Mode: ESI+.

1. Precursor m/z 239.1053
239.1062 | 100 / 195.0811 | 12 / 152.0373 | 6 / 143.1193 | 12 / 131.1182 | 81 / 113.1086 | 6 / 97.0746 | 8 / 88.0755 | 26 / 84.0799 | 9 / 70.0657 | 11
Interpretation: Level 2: 4-(2-Hydroxyethyl)-1-piperazineethanesulfonic acid | C8H18N2O4S | [M+H]+ | O=S(=O)([O-])CCN1CC[NH+](CCO)CC1 Isomers are not excluded. Observed at 68 s.
Peak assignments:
- 239.1062 C8H19N2O4S+ precursor
- 152.0373 C4H10NO3S+ (C4H9NO lost)
- 131.1182 C6H15N2O+
- 88.0755 C4H10NO+
- 84.0799 C5H10N+
- 70.0657 C4H8N+

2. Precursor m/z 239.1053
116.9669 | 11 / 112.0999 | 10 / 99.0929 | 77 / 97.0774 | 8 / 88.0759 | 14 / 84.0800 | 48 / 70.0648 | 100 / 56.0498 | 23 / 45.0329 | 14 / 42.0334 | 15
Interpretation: [M+H]+ of C8H18N2O4S: 4-(2-Hydroxyethyl)-1-piperazineethanesulfonic acid, O=S(=O)(O)CCN1CCN(CCO)CC1. Likely class: Diazinanes. Estimated probability 0.97. Observed at 68 s.
Peak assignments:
- 88.0759 C4H10NO+
- 84.0800 C5H10N+
- 70.0648 C4H8N+
- 56.0498 C3H6N+
- 45.0329 C2H5O+
- 42.0334 C2H4N+
Structure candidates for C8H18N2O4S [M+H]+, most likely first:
- 4-(2-Hydroxyethyl)-1-piperazineethanesulfonic acid, O=S(=O)(O)CCN1CCN(CCO)CC1 (0.97)
- none of these (0.03)

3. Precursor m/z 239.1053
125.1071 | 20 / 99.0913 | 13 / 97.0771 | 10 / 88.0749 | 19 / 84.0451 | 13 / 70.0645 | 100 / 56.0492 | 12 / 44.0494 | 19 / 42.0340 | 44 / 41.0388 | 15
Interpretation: C8H18N2O4S, [M+H]+: 4-(2-Hydroxyethyl)-1-piperazineethanesulfonic acid or an isomer (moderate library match). OCC[NH+]1CCN(CCS(=O)(=O)[O-])CC1. Observed at 70 s.
Peak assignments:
- 99.0913 C5H11N2+
- 88.0749 C4H10NO+
- 70.0645 C4H8N+
- 56.0492 C3H6N+
- 44.0494 C2H6N+
- 42.0340 C2H4N+
- 41.0388 C3H5+

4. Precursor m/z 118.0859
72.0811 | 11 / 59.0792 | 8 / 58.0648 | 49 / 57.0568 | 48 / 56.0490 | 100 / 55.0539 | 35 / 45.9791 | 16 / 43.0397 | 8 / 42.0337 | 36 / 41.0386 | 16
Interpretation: The ion is C5H12NO2+. Estimated probability 0.92. Observed at 72 s.
Peak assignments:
- 72.0811 C4H10N+ (CH2O2 lost)
- 58.0648 C3H8N+ (C2H4O2 lost)
- 56.0490 C3H6N+ (C2H6O2 lost)
- 55.0539 C4H7+ (CH5NO2 lost)
- 42.0337 C2H4N+ (C3H8O2 lost)
- 41.0386 C3H5+ (C2H7NO2 lost)

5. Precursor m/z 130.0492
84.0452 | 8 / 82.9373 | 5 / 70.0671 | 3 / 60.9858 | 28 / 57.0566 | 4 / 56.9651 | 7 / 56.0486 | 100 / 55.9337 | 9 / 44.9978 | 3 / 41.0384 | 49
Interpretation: Ion C5H8NO3+, likely [M+H]+ of C5H7NO3; structure open. Estimated probability 0.98. Observed at 72 s.
Peak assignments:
- 84.0452 C4H6NO+ (CH2O2 lost)
- 56.0486 C3H6N+ (C2H2O3 lost)
- 41.0384 C3H5+ (C2H3NO3 lost)
Structure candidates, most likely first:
- Pyroglutamic acid, O=C1CCC(C(=O)O)N1 as [M+H]+ (0.48)
- glutamic acid, NC(CCC(=O)O)C(=O)O as [M+H-H2O]+ (0.13)
- 2-amino-3-oxopent-4-enoic acid, C=CC(=O)C(N)C(=O)O as [M+H]+ (0.03)
- none of these (0.36)

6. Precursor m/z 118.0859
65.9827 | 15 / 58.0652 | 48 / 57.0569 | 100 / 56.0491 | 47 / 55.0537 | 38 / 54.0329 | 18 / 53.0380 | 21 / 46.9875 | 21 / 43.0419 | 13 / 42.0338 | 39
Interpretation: The ion is C5H12NO2+. Estimated probability 0.92. Observed at 73 s.
Peak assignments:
- 58.0652 C3H8N+ (C2H4O2 lost)
- 56.0491 C3H6N+ (C2H6O2 lost)
- 55.0537 C4H7+ (CH5NO2 lost)
- 54.0329 C3H4N+ (C2H8O2 lost)
- 53.0380 C4H5+ (CH7NO2 lost)
- 42.0338 C2H4N+ (C3H8O2 lost)

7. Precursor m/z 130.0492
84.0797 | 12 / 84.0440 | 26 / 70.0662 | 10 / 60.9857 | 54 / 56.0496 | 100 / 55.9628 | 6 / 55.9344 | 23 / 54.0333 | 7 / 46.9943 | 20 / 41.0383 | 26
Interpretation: Ion C5H8NO3+, likely [M+H]+ of C5H7NO3; structure open. Estimated probability 0.97. Observed at 75 s.
Peak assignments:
- 84.0440 C4H6NO+ (CH2O2 lost)
- 56.0496 C3H6N+ (C2H2O3 lost)
- 54.0333 C3H4N+ (C2H4O3 lost)
- 41.0383 C3H5+ (C2H3NO3 lost)
Structure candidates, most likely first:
- Pyroglutamic acid, O=C1CCC(C(=O)O)N1 as [M+H]+ (0.48)
- glutamic acid, NC(CCC(=O)O)C(=O)O as [M+H-H2O]+ (0.13)
- 2-amino-3-oxopent-4-enoic acid, C=CC(=O)C(N)C(=O)O as [M+H]+ (0.03)
- none of these (0.36)

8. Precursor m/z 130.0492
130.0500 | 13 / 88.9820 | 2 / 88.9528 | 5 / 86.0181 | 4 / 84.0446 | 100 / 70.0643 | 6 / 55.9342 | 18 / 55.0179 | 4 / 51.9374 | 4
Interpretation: Ion C5H8NO3+, likely [M+H]+ of C5H7NO3; structure open. Estimated probability 0.96. Observed at 78 s.
Peak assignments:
- 130.0500 C5H8NO3+ precursor
- 84.0446 C4H6NO+ (CH2O2 lost)
Structure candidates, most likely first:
- Pyroglutamic acid, O=C1CCC(C(=O)O)N1 as [M+H]+ (0.18)
- glutamic acid, NC(CCC(=O)O)C(=O)O as [M+H-H2O]+ (0.03)
- none of these (0.79)

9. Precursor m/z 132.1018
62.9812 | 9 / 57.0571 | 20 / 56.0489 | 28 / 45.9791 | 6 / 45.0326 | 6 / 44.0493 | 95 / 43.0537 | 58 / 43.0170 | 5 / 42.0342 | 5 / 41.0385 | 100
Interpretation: Ion C6H14NO2+, likely [M+H]+ of C6H13NO2; structure open. Likely class: Carboxylic acids and derivatives. Estimated probability 1.00. Observed at 82 s.
Peak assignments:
- 56.0489 C3H6N+ (C3H8O2 lost)
- 45.0326 C2H5O+ (C4H9NO lost)
- 44.0493 C2H6N+ (C4H8O2 lost)
- 43.0537 C3H7+ (C3H7NO2 lost)
- 43.0170 C2H3O+ (C4H11NO lost)
- 42.0342 C2H4N+ (C4H10O2 lost)
- 41.0385 C3H5+ (C3H9NO2 lost)
Structure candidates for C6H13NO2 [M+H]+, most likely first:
- Leucine, CC(C)CC(N)C(=O)O (0.40)
- Isoleucine, CCC(C)C(N)C(=O)O (0.20)
- none of these (0.40)

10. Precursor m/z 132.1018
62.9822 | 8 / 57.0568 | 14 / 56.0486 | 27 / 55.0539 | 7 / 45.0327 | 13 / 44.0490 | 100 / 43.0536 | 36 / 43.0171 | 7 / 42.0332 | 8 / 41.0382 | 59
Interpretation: Ion C6H14NO2+, likely [M+H]+ of C6H13NO2; structure open. Estimated probability 1.00. Observed at 83 s.
Peak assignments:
- 56.0486 C3H6N+ (C3H8O2 lost)
- 55.0539 C4H7+ (C2H7NO2 lost)
- 45.0327 C2H5O+ (C4H9NO lost)
- 44.0490 C2H6N+ (C4H8O2 lost)
- 43.0536 C3H7+ (C3H7NO2 lost)
- 43.0171 C2H3O+ (C4H11NO lost)
- 42.0332 C2H4N+ (C4H10O2 lost)
- 41.0382 C3H5+ (C3H9NO2 lost)
Structure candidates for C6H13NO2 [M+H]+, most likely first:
- Leucine, CC(C)CC(N)C(=O)O (0.40)
- Isoleucine, CCC(C)C(N)C(=O)O (0.20)
- none of these (0.40)

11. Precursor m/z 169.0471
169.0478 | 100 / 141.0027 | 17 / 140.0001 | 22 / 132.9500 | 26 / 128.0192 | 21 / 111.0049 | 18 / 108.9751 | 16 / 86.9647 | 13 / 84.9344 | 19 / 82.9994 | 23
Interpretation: No annotation. Observed at 88 s.

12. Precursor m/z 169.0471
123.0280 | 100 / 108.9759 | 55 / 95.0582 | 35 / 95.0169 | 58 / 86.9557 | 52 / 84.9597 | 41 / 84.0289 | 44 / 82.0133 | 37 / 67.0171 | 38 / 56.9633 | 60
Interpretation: Not annotated. Observed at 91 s.

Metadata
Sample origin: Phaeobacter piscinae
MS platform: 6540 Q-TOF LC/MS
Sample metadata: time: 72 h; genome: PRJNA266107; genotype: tdaB deletion mutant; strain: S26
Study: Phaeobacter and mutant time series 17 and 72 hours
